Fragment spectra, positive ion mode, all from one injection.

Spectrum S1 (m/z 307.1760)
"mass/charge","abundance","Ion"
"72.081","3","C4H10N+"
"114.103","16","C5H12N3+ (piece *CCCCN=C(N)N)"
"115.087","7",""
"131.130","4","C5H15N4+ (piece *NCCCCN=C(N)N)"
"145.029","10","C9H5O2+"
"177.054","100","C10H9O3+ feruloyl acylium"
"178.058","6",""
"213.924","3",""
"247.143","5",""
"248.128","6",""
"278.014","3",""
"290.148","13",""
"307.177","63","precursor"
Interpretation: Feruloyl agmatine, C15H22N4O3, [M+H]+, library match (level 2). SMILES c1(OC)cc(C=CC(=O)NCCCCN=C(N)N)ccc1O. Compound class: Cinnamic acids and derivatives. RT 146 s.

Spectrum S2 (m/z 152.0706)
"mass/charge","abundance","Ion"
"51.925","5",""
"59.074","8",""
"70.942","15",""
"79.055","33","C6H7+ (C2H3NO2 lost)"
"88.953","9",""
"91.081","6",""
"92.901","7",""
"95.050","11","C6H7O+ (C2H3NO lost)"
"102.141","6",""
"106.065","14","C7H8N+ (CH2O2 lost)"
"107.049","31","C7H7O+ (CH3NO lost)"
"111.044","8","C6H7O2+ (C2H3N lost)"
"111.969","29",""
"122.060","8","C7H8NO+ (CH2O lost)"
"129.979","19",""
"134.060","100","C8H8NO+ (H2O lost)"
"152.070","65","precursor"
Interpretation: Ion formula C8H10NO2+; adduct and structure open. Estimated probability 1.00. RT 53 s.

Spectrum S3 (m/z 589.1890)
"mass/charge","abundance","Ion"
"161.130","5",""
"177.054","9",""
"205.047","30","C9H10NaO4+"
"250.081","25","C11H15NaO5+•"
"251.088","19",""
"263.973","6",""
"361.089","22","C16H18NaO8+"
"397.780","5",""
"589.190","100","precursor"
Interpretation: Ion C27H34NaO13+, likely [M+Na]+ of C27H34O13; structure open. Estimated probability 0.98. RT 182 s.
Structure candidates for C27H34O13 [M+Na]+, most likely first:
  COc1cc(C=CC(=O)OCC2OC(Oc3c(OC)cc(CC(O)CO)cc3OC)C(O)C(O)C2O)ccc1O (in silico), p=14%
  other, p=86%

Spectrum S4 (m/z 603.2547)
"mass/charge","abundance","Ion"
"72.081","2",""
"89.108","2",""
"140.068","1",""
"145.028","13","C9H5O2+"
"177.054","100","C10H9O3+"
"178.059","4",""
"248.127","4","C14H18NO3+"
"265.154","22","C14H21N2O3+"
"266.156","1",""
"321.095","3",""
Interpretation: Ion formula C30H39N2O11+; adduct and structure open. Estimated probability 0.99. RT 182 s.

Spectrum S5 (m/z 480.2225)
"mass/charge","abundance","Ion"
"75.045","2",""
"85.029","1",""
"91.055","2",""
"93.034","11","C6H5O+"
"93.070","2",""
"106.042","6",""
"121.065","12","C8H9O+"
"125.060","7","C7H9O2+"
"149.060","35","C9H9O2+"
"150.063","1",""
"151.075","3",""
"153.091","14","C9H13O2+"
"163.039","2",""
"163.075","1",""
"167.070","2",""
"177.054","32","C10H9O3+"
"178.058","1",""
"181.086","28","C10H13O3+"
"182.091","2",""
"191.070","2",""
"209.081","100","C11H13O4+"
"210.085","7",""
Interpretation: Ion C24H34NO9+, likely [M+NH4]+ of C24H30O9; structure open. Estimated probability 0.97. RT 173 s.

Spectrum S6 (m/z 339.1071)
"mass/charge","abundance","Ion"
"69.034","2",""
"81.034","10","C5H5O+"
"84.999","2",""
"99.044","3",""
"109.029","5","C6H5O2+"
"119.049","3",""
"145.028","27","C9H5O2+"
"147.044","23","C9H7O2+"
"148.047","4",""
"177.054","100","C10H9O3+"
"178.057","4",""
"221.080","4",""
"293.010","3",""
"321.096","10","C16H17O7+ (H2O lost)"
"339.106","3","precursor"
Interpretation: Ion formula C16H19O8+; adduct and structure open. Estimated probability 1.00. RT 160 s.

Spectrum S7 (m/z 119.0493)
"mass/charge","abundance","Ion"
"58.066","13",""
"59.074","18",""
"59.931","1",""
"65.039","7","C5H5+ (C3H2O lost)"
"91.055","100","C7H7+ (CO lost)"
"92.058","4",""
"95.050","1",""
"97.008","7",""
"119.049","86","precursor"
Interpretation: Ion formula C8H7O+; adduct and structure open. Estimated probability 1.00. RT 155 s.
Structure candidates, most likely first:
  Phenylacetic acid, O=C(O)Cc1ccccc1 as [M+H-H2O]+, p=18%
  Benzofuran, c1ccc2occc2c1 as [M+H]+, p=7%
  2-[(E)-but-1-en-3-ynyl]furan, C#CC=Cc1ccco1 as [M+H]+, p=4%
  other, p=71%

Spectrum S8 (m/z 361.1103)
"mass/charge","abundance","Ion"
"50.901","2",""
"77.992","2",""
"80.078","2",""
"102.943","2",""
"113.058","4","C4H10NaO2+"
"131.070","2","C6H11O3+"
"162.083","2",""
"185.042","2",""
"198.064","2",""
"219.017","2",""
"227.053","2","C8H12NaO6+"
"275.109","17",""
"288.348","2",""
"317.121","53","C12H22NaO8+ (CO2 lost)"
"318.124","4",""
"338.193","2",""
"361.110","100","precursor"
Interpretation: Ion C13H22NaO10+, likely [M+Na]+ of C13H22O10; structure open. Estimated probability 0.95. RT 33 s.

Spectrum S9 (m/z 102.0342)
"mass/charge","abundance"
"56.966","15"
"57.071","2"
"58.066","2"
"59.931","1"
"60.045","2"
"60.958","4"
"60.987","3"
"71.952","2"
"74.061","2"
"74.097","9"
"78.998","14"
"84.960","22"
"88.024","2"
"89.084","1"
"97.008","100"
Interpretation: Unassigned. RT 134 s.

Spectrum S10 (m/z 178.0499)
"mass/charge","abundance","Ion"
"57.071","1",""
"85.066","1",""
"89.039","1",""
"95.050","8","C6H7O+ (C3HNO2 lost)"
"117.034","5","C8H5O+ (CH3NO2 lost)"
"119.049","2",""
"122.060","12","C7H8NO+ (C2O2 lost)"
"123.044","1",""
"135.031","8",""
"141.054","2",""
"145.028","14",""
"146.032","4",""
"149.060","2",""
"150.055","100","C8H8NO2+ (CO lost)"
"151.059","5",""
"178.050","50","precursor"
Interpretation: Ion C9H8NO3+, likely [M+H]+ of C9H7NO3; structure open. Estimated probability 0.82. RT 138 s.
Structure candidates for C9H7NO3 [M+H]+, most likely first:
  5-Methoxyisatin, COc1ccc2c(c1)C(=O)C(=O)N2, p=18%
  other, p=82%

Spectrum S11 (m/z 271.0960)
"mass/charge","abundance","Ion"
"200.083","4","C13H12O2+•"
"211.075","19","C14H11O2+ (C2H4O2 lost)"
"228.078","6","C14H12O3+•"
"239.069","13",""
"240.078","21","C15H12O3+•"
"241.080","5",""
"243.103","4","C15H15O3+ (CO lost)"
"256.072","16",""
"271.096","100","precursor"
Interpretation: Ion C16H15O4+, likely [M+H]+ of C16H14O4; structure open. Estimated probability 0.91. RT 161 s.
Structure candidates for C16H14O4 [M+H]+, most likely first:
  COc1cc(O)c2c(ccc3cc(OC)c(O)cc32)c1 (in silico), p=7%
  3,5-dimethoxy-2,7-phenanthrenediol, COc1cc2c(ccc3cc(O)cc(OC)c32)cc1O, p=6%
  COc1cc(O)c2c(ccc3cc(O)c(OC)cc32)c1 (in silico), p=3%
  other, p=84%

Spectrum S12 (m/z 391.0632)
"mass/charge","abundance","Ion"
"135.158","2",""
"145.028","34","C9H5O2+"
"149.023","4","C8H5O3+"
"177.054","100","C10H9O3+"
"178.058","5",""
"197.006","6","C6H6NaO6+"
"199.036","69","C10H8NaO3+"
"200.040","3",""
"215.016","55","C6H8NaO7+"
"217.048","3",""
"391.061","6","precursor"
Interpretation: Ion C16H16NaO10+, likely [M+Na]+ of C16H16O10; structure open. Estimated probability 0.99. RT 174 s.
Structure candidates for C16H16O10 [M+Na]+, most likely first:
  COc1cc(C=CC(=O)OC(=O)CC(O)(CC(=O)O)C(=O)O)ccc1O, p=21%
  COc1cc(C=CC(=O)OC(C(=O)O)C(CC(=O)O)C(=O)O)ccc1O (in silico), p=9%
  other, p=70%

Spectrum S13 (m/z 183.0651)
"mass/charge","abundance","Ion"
"53.039","3","C4H5+"
"67.055","2","C5H7+"
"72.938","1",""
"95.050","73","C6H7O+ (C3H4O3 lost)"
"96.053","1",""
"105.045","3",""
"113.964","5",""
"119.043","1",""
"123.044","100","C7H7O2+ (C2H4O2 lost)"
"124.048","4",""
"131.974","4",""
"139.982","1",""
"140.047","27","C7H8O3+•"
"155.070","32","C8H11O3+ (CO lost)"
"155.975","2",""
"156.074","2",""
"159.969","2",""
"183.066","8","precursor"
Interpretation: Syringaldehyde, C9H10O4, [M+H]+, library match (level 2). SMILES COc1cc(C=O)cc(OC)c1O. (Benzenoids > Phenols). RT 159 s.

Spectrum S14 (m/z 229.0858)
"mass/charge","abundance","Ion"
"73.874","4",""
"129.070","7","C10H9+"
"152.062","25","C12H8+•"
"157.101","11","C12H13+ (C2O3 lost)"
"165.069","28","C13H9+ (CH2O2 + H2O lost)"
"166.078","10",""
"167.085","100","C13H11+ (CH2O3 lost)"
"185.096","67","C13H13O+ (CO2 lost)"
"203.914","6",""
"211.075","30","C14H11O2+ (H2O lost)"
"214.930","5",""
"229.086","79","precursor"
Interpretation: Ion formula C14H13O3+; adduct and structure open. Class: Benzene and substituted derivatives. Estimated probability 0.99. RT 166 s.

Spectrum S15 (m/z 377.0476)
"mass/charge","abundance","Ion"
"113.959","4",""
"145.028","8","C9H5O2+"
"163.039","53","C9H7O3+"
"177.055","4","C10H9O3+"
"185.021","20","C9H6NaO3+"
"188.824","4",""
"212.925","4",""
"215.016","100","C6H8NaO7+"
"377.047","10","precursor"
Interpretation: Ion C15H14NaO10+, likely [M+Na]+ of C15H14O10; structure open. Estimated probability 1.00. RT 141 s.
Structure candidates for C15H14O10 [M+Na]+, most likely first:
  2-caffeoylisocitric acid, O=C(O)CC(C(=O)O)C(OC(=O)C=Cc1ccc(O)c(O)c1)C(=O)O, p=13%
  O=C(C=Cc1ccc(O)c(O)c1)OC1C(O)C(=O)OC1C(O)C(=O)O, p=7%
  other, p=80%

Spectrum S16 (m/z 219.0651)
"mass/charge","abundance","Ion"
"51.936","2",""
"115.055","13","C9H7+"
"117.070","3",""
"143.049","6","C10H7O+ (C2H4O3 lost)"
"144.057","3",""
"147.081","3",""
"159.044","5","C10H7O2+ (C2H4O2 lost)"
"160.052","35","C10H8O2+•"
"163.112","4",""
"172.952","4",""
"175.075","100","C11H11O2+ (CO2 lost)"
"176.079","9",""
"187.039","6","C11H7O3+ (CH4O lost)"
"201.054","25","C12H9O3+ (H2O lost)"
"219.065","10","precursor"
Interpretation: Ion C12H11O4+, likely [M+H]+ of C12H10O4; structure open. Class: Naphthalenes. Estimated probability 0.99. RT 162 s.
Structure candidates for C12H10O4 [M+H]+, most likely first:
  COc1cc(C(=O)O)cc2cccc(O)c12, p=9%
  6-hydroxy-4-methoxynaphthalene-2-carboxylic acid, COc1cc(C(=O)O)cc2ccc(O)cc12, p=3%
  other, p=88%

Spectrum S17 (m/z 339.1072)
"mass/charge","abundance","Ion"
"70.091","4",""
"75.038","4",""
"97.029","9","C5H5O2+"
"145.028","22","C9H5O2+"
"159.863","5",""
"177.054","100","C10H9O3+"
"178.058","11",""
"249.157","6",""
"319.172","6",""
Interpretation: Ion formula C16H19O8+; adduct and structure open. Class: Cinnamic acids and derivatives. Estimated probability 0.99. RT 128 s.

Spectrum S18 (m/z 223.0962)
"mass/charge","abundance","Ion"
"67.055","1",""
"71.050","5","C4H7O+"
"85.065","100","C5H9O+"
"86.069","2",""
"95.049","1",""
"113.060","49","C6H9O2+"
"114.063","2",""
"119.049","2",""
"131.070","1",""
"137.023","11","C7H5O3+ (C5H10O lost)"
"137.060","2",""
"147.044","21","C9H7O2+ (C3H8O2 lost)"
"148.047","1",""
"149.060","1",""
"153.055","3",""
"161.060","1",""
"165.054","30","C9H9O3+ (C3H6O lost)"
"166.057","1",""
"176.981","1",""
"199.997","2",""
"205.086","2",""
"223.096","25","precursor"
Interpretation: Ion C12H15O4+, likely [M+H]+ of C12H14O4; structure open. Class: Organooxygen compounds. Estimated probability 1.00. RT 160 s.

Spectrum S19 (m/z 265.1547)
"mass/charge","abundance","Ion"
"63.943","3",""
"72.081","4","C4H10N+"
"104.958","3",""
"106.998","4",""
"133.995","3",""
"145.029","15","C9H5O2+"
"145.847","3",""
"177.055","100","C10H9O3+ (C4H12N2 lost)"
"242.023","4",""
"248.127","5",""
"265.154","10","precursor"
Interpretation: [M+H]+ of C14H20N2O3: Feruloylputrescine, COc1cc(C=CC(=O)NCCCCN)ccc1O, or an isomer much like it. Class: Cinnamic acids and derivatives. Estimated probability 0.98. RT 98 s.
Structure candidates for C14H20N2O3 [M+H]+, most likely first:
  Feruloylputrescine, COc1cc(C=CC(=O)NCCCCN)ccc1O, p=49%
  other, p=51%

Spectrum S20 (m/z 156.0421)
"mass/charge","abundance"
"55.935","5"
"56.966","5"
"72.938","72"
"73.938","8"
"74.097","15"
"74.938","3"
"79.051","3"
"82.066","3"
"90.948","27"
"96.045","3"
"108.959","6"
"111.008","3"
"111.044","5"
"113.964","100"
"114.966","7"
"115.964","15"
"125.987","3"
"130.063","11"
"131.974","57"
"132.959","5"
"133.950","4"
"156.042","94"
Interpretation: No annotation. RT 38 s.

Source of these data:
Instrument: Q Exactive
Sample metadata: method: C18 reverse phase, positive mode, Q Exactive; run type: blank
Title: ONR Primary - Stool and Plasma
